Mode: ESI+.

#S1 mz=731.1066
dominant: 147.0441 [C9H7O2+],169.0261 [C9H6NaO2+],231.0112 [C6H8NaO8+],377.0482 [C15H14NaO10+]. minor: 119.0493,178.0499,179.0536,196.0602,213.0009 [C6H6NaO7+].
ID: Composition C30H28NaO20+; not identified further. It comes off at 1.9 min.
Chance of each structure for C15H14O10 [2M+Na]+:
  O=C(O)CC(O)(C(=O)O)C(OC(=O)C=Cc1ccc(O)cc1)C(=O)O (23%)
  something else (77%)

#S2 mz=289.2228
dominant: 100.0757 [C5H10NO+],112.1120 [C7H14N+],129.1387 [C7H17N2+],171.1493 [C9H19N2O+]. intermediate: 90.9767,166.0499,245.2333 [C12H29N4O+],289.2216 [precursor]. minor: 84.0809 [C5H10N+],84.1065,113.9925,194.8981,203.2241 [C10H27N4+],215.1394 [C10H19N2O3+],227.0251.
ID: Likely formula C13H28N4O3 ([M+H]+, ion C13H29N4O3+). Likely class: Carboxylic acids and derivatives. It comes off at 1.4 min.
Chance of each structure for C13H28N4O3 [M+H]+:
  NCCCNCCCCNCCCNC(=O)CC(=O)O (in silico) (19%)
  something else (81%)

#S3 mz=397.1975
dominant: 147.0442 [C9H7O2+],313.1541 [C18H21N2O3+]. intermediate: 150.0915 [C9H12NO+],167.1181 [C9H15N2O+],218.1181 [C13H16NO2+]. minor: 119.0492 [C8H7O+],147.0051,180.1019,197.1287,215.1395,216.1027 [C13H14NO2+],235.1436 [C13H19N2O2+],343.1653 [C19H23N2O4+],361.1758 [C19H25N2O5+],379.1870 [C19H27N2O6+],397.1979 [precursor].
ID: Likely formula C19H28N2O7 ([M+H]+, ion C19H29N2O7+). Likely class: Cinnamic acids and derivatives. It comes off at 1.5 min.
Chance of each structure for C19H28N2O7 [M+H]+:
  O=C(C=Cc1ccc(O)cc1)NCCCCNCC(=O)C(O)C(O)C(O)CO (in silico) (22%)
  something else (78%)

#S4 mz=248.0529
dominant: 160.0371 [C7H7NNaO2+],248.0530 [precursor]. intermediate: 84.9599,187.0241 [C8H6NNaO3+•]. minor: 83.0103 [C2H4NaO2+],84.0808,102.9701,106.0865,136.0618,147.0440 [C9H7O2+],150.0551 [C8H8NO2+],174.0553 [C10H8NO2+],178.0499 [C9H8NO3+],188.0322 [C8H7NNaO3+],202.0502,216.0271 [C9H7NNaO4+],220.0600,230.0448.
ID: Likely formula C10H11NO5 ([M+Na]+, ion C10H11NNaO5+). This ion alone may not settle the call. It comes off at 1.9 min.

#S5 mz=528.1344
dominant: 347.0952 [C12H20NaO10+],528.1328 [precursor]. intermediate: 365.1060 [C12H22NaO11+]. minor: 95.0122 [C5H3O2+],113.0209,140.0692 [C5H11NNaO2+],141.0182 [C6H5O4+],141.0518,157.0141,157.0474,159.0289,169.0471 [C6H10NaO4+],177.0398 [C6H9O6+],185.0425,186.0163 [C8H5NNaO3+],196.0598,201.0370 [C6H10NaO6+],203.0525 [C6H12NaO6+],245.0651,259.0791 [C9H16NaO7+],287.0729,305.0845,315.0335,331.0999 [C12H20NaO9+],333.0451 [C12H13O11+],365.0620,393.1006 [C13H22NaO12+].
ID: Likely formula C20H27NO14 ([M+Na]+, ion C20H27NNaO14+). Likely class: Benzoxazines. It comes off at 1.5 min.
Chance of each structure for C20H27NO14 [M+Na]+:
  DIBOA + O-Hex-Hex, O=C1C(OC2OC(CO)C(OC3OC(CO)C(O)C(O)C3O)C(O)C2O)Oc2ccccc2N1O (20%)
  O=C1C(OC2OC(COC3OC(CO)C(O)C(O)C3O)C(O)C(O)C2O)Oc2ccccc2N1O (in silico) (8%)
  something else (72%)

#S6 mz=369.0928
dominant: 138.0186 [C6H4NO3+],138.0549 [C7H8NO2+],140.0342 [C6H6NO3+],158.0449 [C6H8NO4+],351.0825 [C15H15N2O8+]. intermediate: 96.0444 [C5H6NO+],110.0236 [C5H4NO2+],112.0392 [C5H6NO2+],128.0342 [C5H6NO3+],166.0500 [C8H8NO3+],176.0553 [C6H10NO5+],193.0609 [C9H9N2O3+],194.0448 [C9H8NO4+],259.0346 [C12H7N2O5+],277.0450 [C12H9N2O6+],303.0605 [C14H11N2O6+],333.0715 [C15H13N2O7+]. minor: 84.0446 [C4H6NO+],85.0285 [C4H5O2+],94.0288 [C5H4NO+],110.0601 [C6H8NO+],114.0550 [C5H8NO2+],150.0187 [C7H4NO3+],150.0553 [C8H8NO2+],168.0294 [C7H6NO4+],186.0397,203.0452 [C10H7N2O3+],205.0609 [C10H9N2O3+].
ID: Likely formula C15H16N2O9 ([M+H]+, ion C15H17N2O9+). It comes off at 2.0 min.

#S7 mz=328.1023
dominant: 148.0393 [C8H6NO2+]. intermediate: 120.0445 [C7H6NO+],166.0501 [C8H8NO3+].
ID: Likely formula C14H17NO8 ([M+H]+, ion C14H18NO8+). It comes off at 1.7 min.
Chance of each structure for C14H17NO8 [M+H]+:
  HBOA + O-Hex, O=C1Nc2ccccc2OC1OC1OC(CO)C(O)C(O)C1O (37%)
  O=C1Oc2ccccc2NC1OC1OC(CO)C(O)C(O)C1O (11%)
  something else (52%)

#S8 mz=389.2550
dominant: 147.0442 [C9H7O2+],372.2292 [C21H30N3O3+],389.2555 [precursor]. intermediate: 155.1179 [C8H15N2O+],216.1020 [C13H14NO2+],244.0966 [C14H14NO3+],301.1547 [C17H21N2O3+],318.1817 [C17H24N3O3+]. minor: 86.0601,110.0966,112.1121,154.1342,172.1465,226.1918 [C12H24N3O+],243.2171,257.1270,283.1472,300.1717,304.9746,311.0544,354.2180 [C21H28N3O2+],371.2414.
ID: Best ion formula, uncertain: C21H33N4O3+. It comes off at 1.5 min.

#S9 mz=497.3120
dominant: 497.3122 [precursor]. intermediate: 112.1122 [C7H14N+],129.1387 [C7H17N2+],147.0441 [C9H7O2+],204.1022 [C12H14NO2+],362.2445 [C20H32N3O3+],377.2550 [C20H33N4O3+]. minor: 84.0809 [C5H10N+],98.0965 [C6H12N+],100.0758 [C5H10NO+],107.0492 [C7H7O+],113.0710 [C5H9N2O+],155.1179 [C8H15N2O+],203.1183 [C12H15N2O+],206.1180 [C12H16NO2+],212.1753 [C11H22N3O+],220.1342 [C13H18NO2+],263.1750 [C15H23N2O2+],275.1750 [C16H23N2O2+],277.1916 [C16H25N2O2+],289.1901 [C17H25N2O2+],303.1697 [C17H23N2O3+],334.2484,348.2277 [C19H30N3O3+],349.2605 [C19H33N4O2+],351.2759 [C19H35N4O2+],360.2274 [C20H30N3O3+],480.2860 [C28H38N3O4+].
ID: Likely formula C28H40N4O4 ([M+H]+, ion C28H41N4O4+). It comes off at 1.8 min.
Chance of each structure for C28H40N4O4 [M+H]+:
  O=C1CC(c2ccc(O)cc2)NCCCNCCCCN(C(=O)CCc2ccc(O)cc2)CCCN1 (in silico) (20%)
  something else (80%)

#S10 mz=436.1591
dominant: 85.0285 [C4H5O2+],211.0755 [C14H11O2+],215.0704 [C13H11O3+],228.1021 [C14H14NO2+],257.0808 [C15H13O4+],274.1072 [C15H16NO4+]. intermediate: 127.0390 [C6H7O3+],419.1342 [C21H23O9+]. minor: 81.0337,87.0442,97.0285 [C5H5O2+],99.0440,103.0391,109.0285 [C6H5O2+],119.0729,145.0500 [C6H9O4+],147.0443,183.0811,199.0755,239.0707,270.1122,316.1187 [C17H18NO5+],390.1563 [C20H24NO7+],400.1387.
ID: Likely formula C21H25NO9 ([M+H]+, ion C21H26NO9+). It comes off at 1.7 min.
Chance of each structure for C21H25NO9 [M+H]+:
  NC(Cc1ccc(Oc2ccc(OC3OC(CO)C(O)C(O)C3O)cc2)cc1)C(=O)O (in silico) (15%)
  something else (85%)

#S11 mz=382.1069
dominant: 164.0165 [C8H6NOS+],236.0377 [C11H10NO3S+]. intermediate: 84.0446 [C4H6NO+],130.0500 [C5H8NO3+],190.0322 [C10H8NOS+],253.0643 [C11H13N2O3S+],382.1086 [precursor]. minor: 136.0215,185.0423,218.0265,273.0689 [C14H13N2O2S+],319.0746,365.0783.
ID: Best ion formula, uncertain: C16H20N3O6S+. It comes off at 1.8 min.

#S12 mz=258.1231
dominant: 112.0870 [C5H10N3+],147.0441 [C9H7O2+],258.1240 [precursor]. intermediate: 95.0605 [C5H7N2+]. minor: 104.1069,138.0665 [C6H8N3O+],166.0502,194.0452,234.9920,240.1114.
ID: Likely formula C14H15N3O2 ([M+H]+, ion C14H16N3O2+). Likely class: Cinnamic acids and derivatives. It comes off at 1.6 min.

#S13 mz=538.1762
dominant: 85.0284 [C4H5O2+],97.0286 [C5H5O2+],105.0183 [C3H5O4+],127.0389 [C6H7O3+],145.0498 [C6H9O4+]. intermediate: 87.0078 [C3H3O3+],109.0282 [C6H5O2+],159.0289 [C6H7O5+],166.0499 [C8H8NO3+],231.0496 [C9H11O7+]. minor: 81.0336 [C5H5O+],88.0755,96.9888,136.0031,138.0551,177.0540 [C10H9O3+],194.0444 [C9H8NO4+],219.0670,347.2179,426.7709.
ID: Composition C21H32NO15+; not identified further. Likely class: Organooxygen compounds. It comes off at 1.9 min.

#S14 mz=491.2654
dominant: 265.0858 [C17H13O3+],462.2390 [C27H32N3O4+],491.2655 [precursor]. intermediate: 84.0809 [C5H10N+],98.0965 [C6H12N+],110.0964 [C7H12N+],155.1181 [C8H15N2O+],198.1603 [C10H20N3O+],474.2391 [C28H32N3O4+]. minor: 112.1121 [C7H14N+],115.1232,119.0493 [C8H7O+],120.0570,153.1023 [C8H13N2O+],280.0976,308.0907,308.1276,320.1278 [C20H18NO3+],322.1433 [C20H20NO3+],334.1087 [C20H16NO4+],348.1236 [C21H18NO4+],365.1497 [C21H21N2O4+],391.1664 [C23H23N2O4+],392.1992,417.1837,448.2229 [C26H30N3O4+],473.2554 [C28H33N4O3+].
ID: Likely formula C28H34N4O4 ([M+H]+, ion C28H35N4O4+). It comes off at 1.8 min.

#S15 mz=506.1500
dominant: 164.0344 [C8H6NO3+]. intermediate: 85.0285 [C4H5O2+],182.0450 [C8H8NO4+]. minor: 80.0497,97.0285,127.0390 [C6H7O3+],136.0394,145.0496 [C6H9O4+].
ID: Composition C20H28NO14+; not identified further. Likely class: Benzoxazines. It comes off at 1.7 min.

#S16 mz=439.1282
dominant: 130.0499 [C5H8NO3+],164.0166 [C8H6NOS+],190.0322 [C10H8NOS+],293.0586 [C13H13N2O4S+]. intermediate: 84.0445 [C4H6NO+],84.0809 [C5H10N+],127.1230 [C7H15N2+],218.0273 [C11H8NO2S+],234.9899 [C7H7O7S+],310.0848 [C13H16N3O4S+],364.0964 [C16H18N3O5S+]. minor: 112.0394 [C5H6NO2+],129.0658 [C5H9N2O2+],139.1230 [C8H15N2+],158.9741 [C5H3O4S+],207.0593 [C10H11N2OS+],209.9852,216.9794 [C7H5O6S+],235.0531 [C11H11N2O2S+],237.9806,255.0175 [C8H7N4O4S+],261.9794,273.0280 [C8H9N4O5S+],273.0689 [C14H13N2O2S+],279.9895,301.0634 [C15H13N2O3S+],304.1647 [C16H22N3O3+],439.1288 [precursor].
ID: Likely formula C18H22N4O7S ([M+H]+, ion C18H23N4O7S+). Likely class: Carboxylic acids and derivatives. It comes off at 1.8 min.

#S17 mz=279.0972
dominant: 87.0442 [C4H7O2+],166.0500 [C8H8NO3+],193.0610 [C9H9N2O3+],279.0972 [precursor]. minor: 96.0444,110.0601 [C6H8NO+],138.0551 [C7H8NO2+],149.0229,149.0714 [C8H9N2O+],150.0551 [C8H8NO2+],165.0660,233.0920,235.1081.
ID: Ion C13H15N2O5+; neutral C13H14N2O5, RDBE 8; structure open. It comes off at 1.6 min.

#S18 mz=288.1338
dominant: 112.0870 [C5H10N3+],177.0547 [C10H9O3+]. intermediate: 95.0604 [C5H7N2+],145.0285 [C9H5O2+],288.1339 [precursor]. minor: 117.0335,138.0662 [C6H8N3O+],270.1237.
ID: Composition C15H18N3O3+; not identified further. It comes off at 1.8 min.

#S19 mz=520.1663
dominant: 178.0500 [C9H8NO3+]. intermediate: 85.0286 [C4H5O2+],110.0601 [C6H8NO+],150.0551 [C8H8NO2+],196.0609 [C9H10NO4+]. minor: 97.0285 [C5H5O2+],109.0285,122.0599,127.0390 [C6H7O3+],134.0600 [C8H8NO+],145.0494 [C6H9O4+],152.0709 [C8H10NO2+],176.0708,194.0447,200.0706,236.0925,254.1026 [C12H16NO5+],340.1046,358.1136 [C15H20NO9+].
ID: Composition C21H30NO14+; not identified further. It comes off at 1.8 min.

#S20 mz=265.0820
dominant: 166.0500 [C8H8NO3+],176.0707 [C10H10NO2+],220.0610 [C11H10NO4+],247.0713 [C12H11N2O4+],248.0554 [C12H10NO5+],265.0823 [precursor]. intermediate: 135.0804 [C9H11O+],140.0705 [C7H10NO2+],162.0550 [C9H8NO2+],175.0759 [C11H11O2+]. minor: 93.0702 [C7H9+],95.0490 [C6H7O+],119.0858 [C9H11+],123.0443 [C7H7O2+],138.0555 [C7H8NO2+],147.0800 [C10H11O+],152.0704 [C8H10NO2+],174.0550 [C10H8NO2+],175.1123,177.0660 [C9H9N2O2+],187.1100,192.0665 [C10H10NO3+],201.1276,203.1070,219.0771 [C11H11N2O3+],229.1223,247.0479,247.1317.
ID: Composition C12H13N2O5+; not identified further. It comes off at 1.6 min.

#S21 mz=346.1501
dominant: 85.0286 [C4H5O2+],107.0492 [C7H7O+],127.0391 [C6H7O3+],145.0497 [C6H9O4+],149.0599 [C9H9O2+]. intermediate: 97.0285 [C5H5O2+],167.0705 [C9H11O3+],180.0867 [C6H14NO5+],215.0705 [C13H11O3+],233.0808 [C13H13O4+]. minor: 81.0338 [C5H5O+],91.0392 [C3H7O3+],99.0444 [C5H7O2+],102.0916,109.0285 [C6H5O2+],163.0606,173.0602 [C11H9O2+],184.0974 [C9H14NO3+],187.0757,257.0812 [C15H13O4+],275.0916 [C15H15O5+],346.1499 [precursor].
ID: Composition C15H24NO8+; not identified further. Likely class: Organooxygen compounds. It comes off at 1.5 min.

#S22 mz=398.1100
dominant: 132.0444 [C8H6NO+]. intermediate: 85.0285 [C4H5O2+],105.0183 [C3H5O4+],109.0285 [C6H5O2+],127.0390 [C6H7O3+]. minor: 81.0337,87.0079 [C3H3O3+],97.0284 [C5H5O2+],99.0443,104.0494,145.0495,150.0551 [C8H8NO2+],159.0287,231.0503.
ID: Likely formula C17H19NO10 ([M+H]+, ion C17H20NO10+). Likely class: Organooxygen compounds. It comes off at 1.9 min.
Chance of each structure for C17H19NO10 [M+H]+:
  O=C(O)CC(=O)OCC1OC(OC2C(O)=Nc3ccccc32)C(O)C(O)C1O (in silico) (18%)
  something else (82%)

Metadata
Source: Zea mays
Acquired on: Q-Exactive
Preparation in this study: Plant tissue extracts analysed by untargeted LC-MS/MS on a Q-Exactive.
Treatment: uninoculated control
Time: time point T3
Material: sprout
Project: Corn Time Laps II
Keywords: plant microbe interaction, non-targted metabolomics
